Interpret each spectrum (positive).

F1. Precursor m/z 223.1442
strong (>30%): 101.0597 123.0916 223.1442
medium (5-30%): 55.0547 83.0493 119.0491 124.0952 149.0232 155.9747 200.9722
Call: The ion is C12H19N2O2+. Retention time: 0.8 min.
Peak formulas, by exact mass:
55.0547 = C4H7+
83.0493 = C5H7O+
101.0597 = C5H9O2+
119.0491 = C8H7O+
123.0916 = C7H11N2+
223.1442 = C12H19N2O2+ precursor

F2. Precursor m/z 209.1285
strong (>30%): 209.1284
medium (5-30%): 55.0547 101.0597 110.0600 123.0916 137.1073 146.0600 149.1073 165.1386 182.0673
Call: Tentative composition C11H17N2O2+. Retention time: 0.6 min.
Peak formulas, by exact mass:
55.0547 = C4H7+
101.0597 = C5H9O2+
110.0600 = C6H8NO+ (C5H9NO lost)
123.0916 = C7H11N2+ (C4H6O2 lost)
137.1073 = C8H13N2+ (C3H4O2 lost)
146.0600 = C9H8NO+ (C2H9NO lost)
149.1073 = C9H13N2+ (C2H4O2 lost)
165.1386 = C10H17N2+ (CO2 lost)
209.1284 = C11H17N2O2+ precursor

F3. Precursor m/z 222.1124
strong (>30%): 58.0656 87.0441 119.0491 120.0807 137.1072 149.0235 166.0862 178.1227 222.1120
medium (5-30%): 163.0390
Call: Likely formula C12H15NO3 ([M+H]+, ion C12H16NO3+). Retention time: 1.1 min.
Peak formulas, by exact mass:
58.0656 = C3H8N+
87.0441 = C4H7O2+
119.0491 = C8H7O+
120.0807 = C8H10N+
149.0235 = C8H5O3+ (C4H11N lost)
163.0390 = C9H7O3+ (C3H9N lost)
166.0862 = C9H12NO2+ (C3H4O lost)
178.1227 = C11H16NO+ (CO2 lost)
222.1120 = C12H16NO3+ precursor

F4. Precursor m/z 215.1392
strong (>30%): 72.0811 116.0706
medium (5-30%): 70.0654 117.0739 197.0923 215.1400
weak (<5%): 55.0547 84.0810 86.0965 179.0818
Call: [M+H]+, C10H18N2O3, CC(C)C(N)C(=O)N1CCCC1C(=O)O, Valylproline [level 2]. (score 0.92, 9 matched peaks). Retention time: 0.7 min.
Peak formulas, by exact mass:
55.0547 = C4H7+
70.0654 = C4H8N+ pyrrolinium (proline/pyrrolidine immonium)
72.0811 = C4H10N+ valine immonium
84.0810 = C5H10N+
86.0965 = C5H12N+
116.0706 = C5H10NO2+ (*N1CCCC1C(=O)O)
215.1400 = C10H19N2O3+ precursor

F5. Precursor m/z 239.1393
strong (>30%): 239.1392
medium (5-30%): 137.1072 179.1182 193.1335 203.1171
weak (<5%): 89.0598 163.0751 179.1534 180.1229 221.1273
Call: Likely formula C12H18N2O3 ([M+H]+, ion C12H19N2O3+). Retention time: 0.8 min.
Peak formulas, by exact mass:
137.1072 = C8H13N2+
163.0751 = C10H11O2+ (C2H8N2O lost)
179.1182 = C10H15N2O+ (C2H4O2 lost)
193.1335 = C11H17N2O+ (CH2O2 lost)
203.1171 = C12H15N2O+ (2 H2O lost)
221.1273 = C12H17N2O2+ (H2O lost)
239.1392 = C12H19N2O3+ precursor

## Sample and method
Organism: Rattus norvegicus
Mass spectrometer: Q Exactive
Material: feces
Dataset: ONR RatStudy
